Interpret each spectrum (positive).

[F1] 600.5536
(55.0545,6.9%) C4H7+
(56.0497,6.2%) C3H6N+
(60.0445,94.0%) C2H6NO+
(67.0542,17.4%) C5H7+
(69.0699,13.4%) C5H9+
(71.0855,6.2%) C5H11+
(81.0698,22.1%) C6H9+
(83.0854,14.0%) C6H11+
(86.0597,10.1%) C4H8NO+
(93.0696,8.9%) C7H9+
(95.0853,23.6%) C7H11+
(97.1011,8.2%) C7H13+
(107.0854,5.3%) C8H11+
(109.1009,15.2%) C8H13+
(121.1005,9.8%)
(123.1167,6.3%) C9H15+
(135.1167,6.8%) C10H15+
(252.2685,12.9%) C17H34N+
(264.2679,49.4%) C18H34N+
(265.2499,15.7%)
(270.2789,6.3%) C17H36NO+
(282.2785,100.0%) C18H36NO+
(283.2821,5.8%)
(300.2890,34.4%) C18H38NO2+
(546.5237,5.9%) C36H68NO2+ (loss of 3 H2O)
(564.5363,15.9%)
(582.5442,80.5%) C36H72NO4+ (loss of H2O)
(583.5475,14.0%)
ID: C36H74NO5+; most likely C36H73NO5 as [M+H]+. No structure assigned. Eluted at 645 s.

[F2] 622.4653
(67.0542,11.3%) C5H7+
(69.0699,9.0%) C5H9+
(71.0855,9.0%) C5H11+
(81.0698,16.1%) C6H9+
(83.0853,8.1%) C6H11+
(93.0697,9.6%) C7H9+
(95.0854,14.5%) C7H11+
(97.1011,6.8%) C7H13+
(99.0803,9.4%) C6H11O+
(105.0697,7.5%) C8H9+
(107.0854,9.5%) C8H11+
(109.1011,14.1%) C8H13+
(119.0852,7.2%) C9H11+
(121.1009,8.0%)
(125.0960,8.5%) C8H13O+
(133.1011,8.8%)
(135.1165,7.0%) C10H15+
(151.1115,26.0%) C10H15O+
(189.1117,8.2%) C9H17O4+
(275.2004,11.1%) C18H27O2+
(277.2158,27.2%) C18H29O2+
(293.2106,100.0%) C18H29O3+
(294.2138,10.7%)
(295.2277,8.0%)
(313.1767,8.5%)
(315.1924,15.3%)
(331.1875,21.6%)
(333.2029,67.8%)
ID: C36H64NO7+; most likely C36H60O7 as [M+NH4]+. No structure assigned. Eluted at 521 s.

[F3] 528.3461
(55.0544,4.6%) C4H7+
(57.0701,8.8%) C4H9+
(67.0542,3.4%) C5H7+
(69.0698,41.6%) C5H9+
(70.0700,5.9%)
(71.0854,2.1%) C5H11+
(81.0697,9.1%) C6H9+
(83.0853,13.1%) C6H11+
(93.0697,5.6%) C7H9+
(95.0854,8.4%) C7H11+
(107.0852,6.2%) C8H11+
(109.1010,4.3%) C8H13+
(119.0853,3.9%) C9H11+
(121.1008,6.1%)
(132.0443,4.8%) C8H6NO+
(133.1009,5.3%)
(139.0750,3.1%) C8H11O2+
(148.0390,5.1%) C8H6NO2+
(150.0544,6.7%) C8H8NO2+
(189.1635,4.3%) C14H21+
(272.1058,4.5%) C19H14NO+
(290.1160,8.8%) C19H16NO2+
(308.1278,10.3%) C19H18NO3+
(386.2099,5.3%) C26H28NO2+ (loss of C9H18O)
(453.3032,3.6%)
(510.3349,16.3%) C35H44NO2+ (loss of H2O)
(511.3398,3.3%)
(528.3469,100.0%) precursor
ID: Level 4: C35H46NO3+. Eluted at 599 s.

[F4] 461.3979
(55.0544,3.8%)
(57.0701,6.6%) C4H9+
(67.0542,5.7%) C5H7+
(71.0855,4.3%) C5H11+
(79.0541,7.6%) C6H7+
(81.0333,10.2%) C5H5O+
(81.0697,13.8%) C6H9+
(83.0853,10.2%) C6H11+
(91.0540,3.9%)
(93.0698,5.7%) C7H9+
(95.0489,13.8%) C6H7O+
(95.0853,4.7%) C7H11+
(100.0754,3.8%)
(105.0697,5.7%) C8H9+
(107.0854,6.5%) C8H11+
(109.0646,53.3%) C7H9O+
(119.0854,3.8%)
(127.0752,4.8%) C7H11O2+
(131.0852,3.6%)
(137.0595,100.0%) C8H9O2+
(138.0627,3.7%)
(147.1165,6.7%) C11H15+
(155.0700,6.9%) C8H11O3+
(165.1270,42.3%) C11H17O+
(173.0804,3.9%)
(275.1998,24.9%) C18H27O2+ (loss of C12H26O)
(293.2104,13.1%) C18H29O3+ (loss of C12H24)
(461.3981,42.5%) precursor
ID: Best ion formula, uncertain: C30H53O3+. Eluted at 582 s.

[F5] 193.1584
(67.0542,12.6%) C5H7+ (loss of C8H14O)
(71.0490,6.0%) C4H7O+ (loss of C9H14)
(79.0541,6.4%) C6H7+ (loss of C7H14O)
(81.0697,20.6%) C6H9+ (loss of C7H12O)
(83.0853,4.5%) C6H11+ (loss of C7H10O)
(91.0540,8.9%) C7H7+ (loss of C6H14O)
(93.0697,18.1%) C7H9+ (loss of C6H12O)
(95.0853,34.4%) C7H11+ (loss of C6H10O)
(97.0647,8.2%) C6H9O+ (loss of C7H12)
(105.0697,10.6%) C8H9+ (loss of C5H12O)
(107.0853,13.8%) C8H11+ (loss of C5H10O)
(109.1010,18.0%) C8H13+ (loss of C5H8O)
(110.0599,8.7%)
(111.0802,6.0%) C7H11O+ (loss of C6H10)
(119.0854,20.6%) C9H11+ (loss of C4H10O)
(121.1010,8.6%)
(133.1009,26.1%)
(135.0439,6.2%)
(135.1165,11.2%) C10H15+ (loss of C3H6O)
(147.1165,15.6%) C11H15+ (loss of C2H6O)
(149.0958,4.7%)
(149.1321,14.4%) C11H17+ (loss of C2H4O)
(152.0702,6.9%)
(174.1355,6.6%)
(175.0583,7.0%)
(175.1478,73.4%) C13H19+ (loss of H2O)
(176.1514,6.4%)
(193.1584,100.0%) precursor
ID: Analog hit: 12-Hydroxy lauric acid | O=C(O)CCCCCCCCCCCO | [M+H-2H2O]+ | delta +12.0000 | +C. 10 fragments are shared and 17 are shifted. Ion formula C13H21O+. Treat the relationship as a lead only. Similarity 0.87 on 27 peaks. Eluted at 506 s.

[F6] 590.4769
(62.0601,14.0%)
(67.0542,59.0%) C5H7+
(69.0698,15.6%) C5H9+
(81.0697,100.0%) C6H9+
(83.0853,12.9%) C6H11+
(93.0697,17.2%) C7H9+
(95.0854,89.2%) C7H11+
(107.0853,14.6%) C8H11+
(109.1010,40.6%) C8H13+
(121.1010,17.1%)
(123.1165,28.5%) C9H15+
(135.1166,16.6%) C10H15+
(137.1323,28.5%) C10H17+
(147.1165,10.7%) C11H15+
(149.1324,12.4%) C11H17+
(151.1112,12.0%) C10H15O+
(173.1319,14.9%) C13H17+
(179.1428,11.5%) C12H19O+
(195.0991,11.4%)
(209.1531,13.0%) C13H21O2+
(213.0751,10.8%) C10H13O5+
(277.2156,76.1%) C18H29O2+
(279.2312,97.5%) C18H31O2+
(280.2347,12.6%)
(295.2262,22.2%) C18H31O3+
(306.2785,15.0%) C20H36NO+
(308.2941,30.4%) C20H38NO+
(335.2185,16.3%)
ID: Composition C36H64NO5+; not identified further. Likely class: Fatty Acyls. Eluted at 572 s.

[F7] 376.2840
(57.0701,9.8%) C4H9+
(69.0698,38.3%) C5H9+
(71.0854,3.4%)
(81.0697,7.7%) C6H9+
(83.0853,11.8%) C6H11+
(95.0853,5.0%) C7H11+
(109.1010,4.2%) C8H13+
(120.0441,100.0%) C7H6NO+
(121.0476,4.2%)
(125.1322,4.1%) C9H17+
(138.0547,17.6%) C7H8NO2+
(157.1008,9.9%) C12H13+
(159.1165,5.0%) C12H15+
(183.1163,3.3%)
(197.1321,3.2%)
(211.1476,3.3%)
(249.1633,6.3%)
(250.1698,4.8%)
(251.1784,7.7%)
(293.2255,3.9%)
ID: Composition C23H38NO3+; not identified further. Likely class: Benzene and substituted derivatives. Eluted at 532 s.

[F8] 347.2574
(57.0701,18.4%) C4H9+
(69.0699,76.3%) C5H9+
(81.0698,14.0%) C6H9+
(83.0854,29.2%) C6H11+
(93.0698,19.8%) C7H9+
(95.0854,22.7%) C7H11+
(107.0854,23.9%) C8H11+
(109.1011,33.4%) C8H13+
(119.0854,10.1%) C9H11+
(121.1010,17.6%)
(123.1166,8.6%) C9H15+
(125.1323,17.8%) C9H17+
(133.1010,10.9%)
(135.1166,13.4%) C10H15+
(145.1009,13.3%) C11H13+
(147.1165,21.7%) C11H15+
(149.1322,82.0%) C11H17+ (loss of C11H18O3)
(163.1478,12.3%) C12H19+ (loss of C10H16O3)
(189.1636,17.1%) C14H21+ (loss of C8H14O3)
(191.1064,34.3%) C12H15O2+ (loss of C10H20O)
(199.1481,10.0%) C15H19+ (loss of C7H16O3)
(219.2103,21.0%) C16H27+ (loss of C6H8O3)
(231.1379,8.6%) C15H19O2+ (loss of C7H16O)
(245.1533,17.3%) C16H21O2+ (loss of C6H14O)
(315.2312,100.0%) C21H31O2+ (loss of CH4O)
(316.2348,13.0%)
(329.2102,25.2%)
(347.2583,11.0%) precursor
ID: Composition C22H35O3+; not identified further. Eluted at 511 s.

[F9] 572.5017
(57.0701,8.5%) C4H9+
(67.0542,15.0%) C5H7+
(69.0698,16.7%) C5H9+
(71.0855,8.1%) C5H11+
(79.0541,10.1%) C6H7+
(81.0697,22.7%) C6H9+
(83.0854,10.3%) C6H11+
(93.0697,12.1%) C7H9+
(95.0853,20.2%) C7H11+
(96.0806,7.3%) C6H10N+
(105.0699,11.1%) C8H9+
(107.0854,12.3%) C8H11+
(108.0806,7.9%) C7H10N+
(109.1010,14.9%) C8H13+
(119.0853,10.5%) C9H11+
(121.1009,11.7%)
(133.1009,11.5%)
(135.1165,7.7%) C10H15+
(137.0594,9.7%) C8H9O2+
(147.1165,11.4%) C11H15+
(259.2415,8.6%) C19H31+
(270.2785,12.0%) C17H36NO+
(276.2679,100.0%) C19H34N+
(277.2719,9.9%)
(280.2626,7.7%) C18H34NO+
(293.2102,17.0%) C18H29O3+
(294.2787,10.4%) C19H36NO+
(554.4949,10.6%)
ID: Best ion formula, uncertain: C37H66NO3+. Eluted at 550 s.

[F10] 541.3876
(67.0542,10.4%) C5H7+
(69.0698,8.4%) C5H9+
(79.0541,7.0%) C6H7+
(81.0698,20.3%) C6H9+
(83.0854,9.8%) C6H11+
(93.0698,11.8%) C7H9+
(95.0490,13.1%) C6H7O+
(95.0854,17.2%) C7H11+
(105.0697,11.2%) C8H9+
(107.0853,14.5%) C8H11+
(109.0646,52.0%) C7H9O+
(109.1011,17.7%) C8H13+
(119.0853,13.7%) C9H11+
(121.1009,12.9%)
(123.1167,7.3%) C9H15+
(133.1010,12.6%)
(137.0595,100.0%) C8H9O2+
(139.0752,11.1%) C8H11O2+
(147.1165,15.1%) C11H15+
(165.1271,38.3%) C11H17O+
(175.1116,7.3%) C12H15O+
(189.1635,20.0%) C14H21+
(203.1792,12.5%) C15H23+
(231.1739,14.9%) C16H23O+
(249.1847,12.1%) C16H25O2+
(275.1999,36.2%) C18H27O2+
(293.2104,44.4%) C18H29O3+
(541.3880,36.7%) precursor
ID: Composition C34H53O5+; not identified further. Eluted at 494 s.

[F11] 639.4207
(67.0542,1.3%)
(81.0697,2.2%) C6H9+
(95.0854,2.0%) C7H11+
(107.0853,1.4%)
(109.1010,1.6%)
(121.1010,1.4%)
(137.0596,1.8%) C8H9O2+
(147.1164,1.3%)
(277.2158,1.6%)
(293.2110,2.4%) C18H29O3+
(315.1923,42.3%) C18H28NaO3+
(316.1956,4.0%)
(346.2065,1.5%)
(347.2183,22.5%) C19H32NaO4+
(348.2216,2.5%)
(373.2343,1.4%)
(457.2554,3.7%) C25H38NaO6+ (loss of C12H22O)
(607.3958,16.2%) C36H56NaO6+ (loss of CH4O)
(608.3995,3.8%)
(621.4111,2.2%) C37H58NaO6+ (loss of H2O)
(639.4213,100.0%) precursor
ID: C37H60NaO7+; most likely C37H60O7 as [M+Na]+. No structure assigned. Eluted at 503 s.

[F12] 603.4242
(55.0545,15.2%) C4H7+
(67.0542,25.8%) C5H7+
(69.0699,21.3%) C5H9+
(71.0854,26.9%) C5H11+
(79.0541,16.6%) C6H7+
(81.0697,49.0%) C6H9+
(83.0853,23.3%) C6H11+
(93.0698,20.1%) C7H9+
(95.0488,14.7%) C6H7O+
(95.0853,36.4%) C7H11+
(97.1011,15.0%) C7H13+
(99.0803,21.5%) C6H11O+
(105.0698,14.5%) C8H9+
(107.0853,16.0%) C8H11+
(109.0646,44.8%) C7H9O+
(121.1009,14.5%)
(125.0960,14.3%) C8H13O+
(137.0595,69.8%) C8H9O2+
(139.0752,18.6%) C8H11O2+
(165.1270,23.5%) C11H17O+
(275.2002,15.5%) C18H27O2+
(291.1944,19.0%) C18H27O3+
(293.2104,100.0%) C18H29O3+
(294.2139,18.6%)
(415.3214,15.8%)
(567.4032,14.6%) C36H55O5+ (loss of 2 H2O)
(585.4139,42.2%) C36H57O6+ (loss of H2O)
(603.4199,26.6%) precursor
ID: Best ion formula, uncertain: C36H59O7+. Eluted at 481 s.

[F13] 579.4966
(55.0545,16.6%) C4H7+
(57.0701,44.5%) C4H9+
(67.0542,55.9%) C5H7+
(69.0699,37.6%) C5H9+
(71.0854,50.0%) C5H11+
(79.0541,16.1%) C6H7+
(81.0698,68.6%) C6H9+
(83.0854,39.2%) C6H11+
(85.1011,25.5%) C6H13+
(93.0697,33.9%) C7H9+
(95.0854,78.2%) C7H11+
(97.1010,34.7%) C7H13+
(99.0803,17.7%) C6H11O+
(107.0854,20.4%) C8H11+
(109.1010,60.7%) C8H13+
(119.0853,16.9%) C9H11+
(121.1009,33.6%)
(123.1166,20.4%) C9H15+
(133.1008,18.5%)
(135.1166,19.9%) C10H15+
(137.0960,23.9%) C9H13O+
(149.1322,15.7%) C11H17+
(161.1322,17.4%) C12H17+
(173.1174,23.0%) C9H17O3+
(177.1270,17.3%) C12H17O+
(249.2204,19.5%) C17H29O+
(277.2157,100.0%) C18H29O2+
(295.2263,77.2%) C18H31O3+
ID: Best ion formula, uncertain: C36H67O5+. This ion alone may not settle the call. Eluted at 580 s.

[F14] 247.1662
(69.9747,3.5%)
(69.9788,4.6%)
(124.0867,100.0%) C6H10N3+ (loss of C6H9N3)
(137.0819,7.6%) C6H9N4+ (loss of C6H10N2)
(148.0866,3.9%)
(159.1165,3.7%)
(161.0819,16.4%) C8H9N4+ (loss of C4H10N2)
(179.0924,11.8%)
(205.1195,6.4%) C9H13N6+ (loss of C3H6)
(220.1179,3.9%)
(247.1668,14.8%) precursor
ID: Composition C12H19N6+; not identified further. Eluted at 664 s.

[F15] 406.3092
(55.0545,1.6%) C4H7+
(57.0701,2.3%) C4H9+
(69.0698,15.0%) C5H9+
(81.0698,2.2%) C6H9+
(83.0854,3.0%) C6H11+
(95.0855,1.1%) C7H11+
(154.0497,1.3%)
(188.1066,1.8%) C12H14NO+
(198.1269,0.8%) C14H16N+
(210.1114,0.9%)
(210.1279,0.8%) C15H16N+ (loss of C13H24O)
(236.1422,1.2%) C17H18N+ (loss of C11H22O)
(248.1424,1.0%) C18H18N+ (loss of C10H22O)
(254.1529,1.6%) C17H20NO+ (loss of C11H20)
(262.1581,1.0%) C19H20N+ (loss of C9H20O)
(264.1745,1.2%) C19H22N+ (loss of C9H18O)
(266.1533,1.6%) C18H20NO+ (loss of C10H20)
(280.1692,4.6%) C19H22NO+ (loss of C9H18)
(281.1751,1.6%)
(282.1846,2.6%) C19H24NO+ (loss of C9H16)
(324.2667,0.9%)
(362.2835,5.7%) C26H36N+ (loss of C2H4O)
(363.2905,1.1%)
(377.2827,0.9%) C27H37O+ (loss of CH3N)
(378.2761,0.8%)
(388.2988,3.6%) C28H38N+ (loss of H2O)
(389.3041,0.7%)
(406.3094,100.0%) precursor
ID: Best ion formula, uncertain: C28H40NO+. This ion alone may not settle the call. Eluted at 583 s.

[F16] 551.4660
(57.0701,59.2%) C4H9+
(67.0542,61.2%) C5H7+
(69.0699,32.1%) C5H9+
(71.0855,64.7%) C5H11+
(81.0697,75.0%) C6H9+
(83.0854,40.1%) C6H11+
(85.1010,32.8%) C6H13+
(93.0697,29.9%) C7H9+
(95.0854,77.2%) C7H11+
(97.1011,31.1%) C7H13+
(99.0803,19.1%) C6H11O+
(107.0853,22.8%) C8H11+
(109.1010,64.5%) C8H13+
(119.0854,17.5%) C9H11+
(121.1010,23.7%)
(123.1166,24.5%) C9H15+
(125.0959,22.3%) C8H13O+
(133.1010,18.9%)
(135.1166,22.9%) C10H15+
(137.0959,19.1%) C9H13O+
(149.1322,19.2%) C11H17+
(161.1321,20.6%) C12H17+
(173.1172,26.5%) C9H17O3+
(177.1270,35.5%) C12H17O+
(189.1119,23.8%) C9H17O4+
(239.2366,29.9%) C16H31O+
(277.2156,100.0%) C18H29O2+
(295.2261,59.3%) C18H31O3+
ID: Best ion formula, uncertain: C34H63O5+. This ion alone may not settle the call. Eluted at 553 s.

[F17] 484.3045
(57.0701,8.5%) C4H9+
(69.0699,31.5%) C5H9+
(81.0698,7.0%) C6H9+
(83.0854,12.9%) C6H11+
(85.0646,8.4%) C5H9O+
(93.0698,4.4%) C7H9+
(95.0854,7.4%) C7H11+
(107.0853,8.7%) C8H11+
(109.1009,5.3%) C8H13+
(121.1010,6.4%)
(125.1323,5.7%) C9H17+
(133.1009,4.3%)
(135.1166,17.5%) C10H15+
(158.0598,8.8%) C10H8NO+
(174.0545,5.5%) C10H8NO2+
(205.1950,4.2%) C15H25+
(233.1893,4.1%) C16H25O+
(310.1433,5.2%) C19H20NO3+ (loss of C10H22O2)
(315.2314,4.4%) C21H31O2+ (loss of C8H11NO3)
(392.2568,11.3%) C26H34NO2+ (loss of C3H8O3)
(406.2730,14.7%) C27H36NO2+ (loss of C2H6O3)
(434.2681,29.8%) C28H36NO3+ (loss of CH6O2)
(435.2709,6.1%)
(442.3416,4.1%)
(452.2786,19.7%) C28H38NO4+ (loss of CH4O)
(466.2937,41.5%) C29H40NO4+ (loss of H2O)
(467.2974,6.9%)
(484.3048,100.0%) precursor
ID: Composition C29H42NO5+; not identified further. Eluted at 513 s.

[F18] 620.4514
(67.0543,26.6%) C5H7+
(69.0699,26.2%) C5H9+
(71.0855,43.6%) C5H11+
(79.0540,18.4%) C6H7+
(81.0698,59.0%) C6H9+
(83.0854,26.0%) C6H11+
(93.0697,33.1%) C7H9+
(95.0854,37.7%) C7H11+
(99.0803,40.3%) C6H11O+
(105.0697,18.8%) C8H9+
(107.0852,22.0%) C8H11+
(109.0646,47.6%) C7H9O+
(109.1011,29.8%) C8H13+
(121.1009,27.5%)
(131.0853,18.7%) C10H11+
(133.1007,18.7%)
(135.1166,19.0%) C10H15+
(137.0595,75.4%) C8H9O2+
(277.2164,21.9%) C18H29O2+
(291.1947,25.4%) C18H27O3+
(293.2106,49.0%) C18H29O3+
(306.2786,27.1%) C20H36NO+
(307.2818,34.6%)
(314.1357,18.9%) C15H22O7+•
(567.4037,22.8%) C36H55O5+ (loss of 2 H2O + NH3)
(585.4136,100.0%) C36H57O6+ (loss of H2O + NH3)
(586.4180,20.3%)
(603.4260,39.0%) C36H59O7+ (loss of NH3)
ID: Best ion formula, uncertain: C36H62NO7+. Eluted at 493 s.

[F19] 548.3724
(57.0701,13.2%) C4H9+
(67.0542,14.8%) C5H7+
(69.0699,62.8%) C5H9+
(81.0698,24.6%) C6H9+
(83.0854,27.1%) C6H11+
(93.0698,13.8%) C7H9+
(95.0853,17.8%) C7H11+
(107.0854,13.7%) C8H11+
(109.0645,9.9%) C7H9O+
(109.1011,11.5%) C8H13+
(120.0441,9.6%) C7H6NO+
(121.1009,12.0%)
(132.0442,41.5%) C8H6NO+
(133.1010,13.1%)
(135.1165,9.3%) C10H15+
(137.0596,15.1%) C8H9O2+
(148.0390,15.7%) C8H6NO2+
(150.0547,100.0%) C8H8NO2+
(185.0805,30.6%) C9H13O4+
(186.0840,15.9%)
(277.2158,12.2%) C18H29O2+
(293.2103,14.1%) C18H29O3+
(393.3149,17.0%) C28H41O+ (loss of C7H9NO3)
(420.2874,9.7%)
(512.3505,12.4%) C35H46NO2+ (loss of 2 H2O)
(530.3616,59.8%) C35H48NO3+ (loss of H2O)
(531.3650,14.1%)
(548.3773,38.9%) precursor
ID: Best ion formula, uncertain: C35H50NO4+. Eluted at 531 s.

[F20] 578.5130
(55.0545,7.6%) C4H7+
(57.0701,14.1%) C4H9+
(60.0445,100.0%) C2H6NO+
(67.0542,21.1%) C5H7+
(69.0698,15.8%) C5H9+
(71.0854,10.7%) C5H11+
(79.0541,11.6%) C6H7+
(81.0697,29.1%) C6H9+
(83.0853,15.5%) C6H11+
(93.0697,18.7%) C7H9+
(95.0854,28.6%) C7H11+
(97.1010,9.6%) C7H13+
(107.0853,14.0%) C8H11+
(109.1010,15.3%) C8H13+
(121.1010,16.0%)
(123.1165,7.0%) C9H15+
(135.1165,11.1%) C10H15+
(149.1322,7.0%) C11H17+
(261.2207,9.8%) C18H29O+
(264.2680,46.4%) C18H34N+
(265.2501,11.7%)
(282.2785,47.3%) C18H36NO+
(300.2890,47.3%) C18H38NO2+
(318.2994,18.0%) C18H40NO3+
(542.4925,12.0%) C36H64NO2+ (loss of 2 H2O)
(560.5021,79.7%) C36H66NO3+ (loss of H2O)
(561.5052,17.3%)
(578.5154,22.7%) precursor
ID: Composition C36H68NO4+; not identified further. Eluted at 533 s.

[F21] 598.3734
(67.0542,29.1%) C5H7+
(69.0699,20.9%) C5H9+
(81.0698,44.5%) C6H9+
(93.0697,22.2%) C7H9+
(95.0853,31.4%) C7H11+
(99.0439,19.0%) C5H7O2+
(109.0647,34.2%) C7H9O+
(109.1010,18.6%) C8H13+
(137.0595,79.2%) C8H9O2+
(150.0547,21.5%) C8H8NO2+
(165.1271,34.8%) C11H17O+
(200.1641,23.0%) C11H22NO2+
(268.1692,95.3%) C18H22NO+
(286.1796,23.4%) C18H24NO2+
(291.1947,28.7%) C18H27O3+
(293.2106,97.7%) C18H29O3+
(307.2264,36.4%) C19H31O3+
(424.2104,24.5%) C25H30NO5+ (loss of C10H22O2)
(432.2889,41.8%) C29H38NO2+ (loss of C6H14O5)
(442.2213,35.0%) C25H32NO6+ (loss of C10H20O)
(450.2995,19.2%) C29H40NO3+ (loss of C6H12O4)
(460.2323,35.4%) C25H34NO7+ (loss of C10H18)
(468.3104,18.0%) C29H42NO4+ (loss of C6H10O3)
(544.3416,27.1%) C35H46NO4+ (loss of 3 H2O)
(562.3508,48.9%) C35H48NO5+ (loss of 2 H2O)
(580.3615,100.0%) C35H50NO6+ (loss of H2O)
(581.3636,26.1%)
(598.3710,84.7%) precursor
ID: Formula only (level 4): ion C35H52NO7+; adduct uncertain. Eluted at 494 s.

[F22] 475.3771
(67.0543,20.7%) C5H7+
(69.0698,17.2%) C5H9+
(79.0541,8.4%) C6H7+
(81.0697,32.2%) C6H9+
(83.0853,12.0%) C6H11+
(91.0540,7.0%) C7H7+
(93.0697,21.1%) C7H9+
(95.0854,28.3%) C7H11+
(97.1009,7.8%) C7H13+
(105.0697,10.3%) C8H9+
(107.0854,17.4%) C8H11+
(109.1010,14.5%) C8H13+
(119.0853,12.8%) C9H11+
(121.1010,16.1%)
(123.1166,6.6%) C9H15+
(131.0854,7.8%) C10H11+
(133.1009,13.2%)
(135.1165,15.1%) C10H15+
(145.1010,7.0%) C11H13+
(147.1166,8.2%) C11H15+
(149.1321,13.5%) C11H17+
(159.1165,7.0%) C12H15+
(161.1319,6.5%) C12H17+
(177.1269,7.3%) C12H17O+
(195.1376,6.2%) C12H19O2+
(439.3562,15.5%) C30H47O2+ (loss of 2 H2O)
(457.3667,27.0%) C30H49O3+ (loss of H2O)
(475.3772,100.0%) precursor
ID: Composition C30H51O4+; not identified further. Eluted at 538 s.

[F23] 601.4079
(55.0545,5.4%) C4H7+
(67.0542,14.8%) C5H7+
(69.0699,10.8%) C5H9+
(79.0541,8.3%) C6H7+
(81.0333,5.0%) C5H5O+
(81.0698,22.7%) C6H9+
(83.0854,9.8%) C6H11+
(93.0697,9.2%) C7H9+
(95.0490,8.8%) C6H7O+
(95.0854,14.3%) C7H11+
(97.1011,4.1%) C7H13+
(105.0697,4.9%) C8H9+
(107.0853,7.8%) C8H11+
(109.0646,20.1%) C7H9O+
(109.1010,6.7%) C8H13+
(119.0854,4.3%) C9H11+
(121.1009,5.4%)
(123.1167,3.9%)
(137.0595,49.7%) C8H9O2+
(147.1165,5.4%) C11H15+
(165.1271,22.3%) C11H17O+
(275.2001,12.1%) C18H27O2+
(291.1949,11.5%) C18H27O3+
(293.2105,100.0%) C18H29O3+
(294.2138,11.3%)
(413.3039,20.1%) C27H41O3+ (loss of C9H16O4)
(583.3970,4.4%) C36H55O6+ (loss of H2O)
(601.4088,16.6%) precursor
ID: Best ion formula, uncertain: C36H57O7+. Eluted at 508 s.

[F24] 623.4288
(67.0542,29.2%) C5H7+
(81.0697,73.4%) C6H9+
(93.0697,28.6%) C7H9+
(95.0490,32.9%) C6H7O+
(95.0853,67.9%) C7H11+
(107.0853,46.7%) C8H11+
(109.0646,55.7%) C7H9O+
(109.1010,76.8%) C8H13+
(119.0853,28.2%) C9H11+
(121.1010,43.2%)
(123.0438,55.2%) C7H7O2+
(133.1009,22.9%)
(135.1166,38.1%) C10H15+
(137.0595,100.0%) C8H9O2+
(141.0543,20.3%) C7H9O3+
(147.1165,29.5%) C11H15+
(165.1271,41.0%) C11H17O+
(189.1634,43.7%) C14H21+
(191.1791,48.9%) C14H23+
(203.1062,20.5%) C13H15O2+
(221.1162,23.8%) C13H17O3+
(275.1999,37.5%) C18H27O2+
(277.2168,29.2%)
(293.2110,45.0%) C18H29O3+
(295.2009,26.0%)
(313.2148,47.2%) C21H29O2+
(331.2250,75.4%) C21H31O3+
(483.3823,19.3%) C32H51O3+ (loss of C7H8O3)
ID: Best ion formula, uncertain: C39H59O6+. Eluted at 510 s.

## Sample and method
Source: Alternaria
MS platform: Q Exactive
Extract: ethyl acetate
Time: 3 weeks
Method: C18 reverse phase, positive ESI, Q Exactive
Material: fungal culture extract
Data set: Chemical and Genetic Fungal Diversity
Accession: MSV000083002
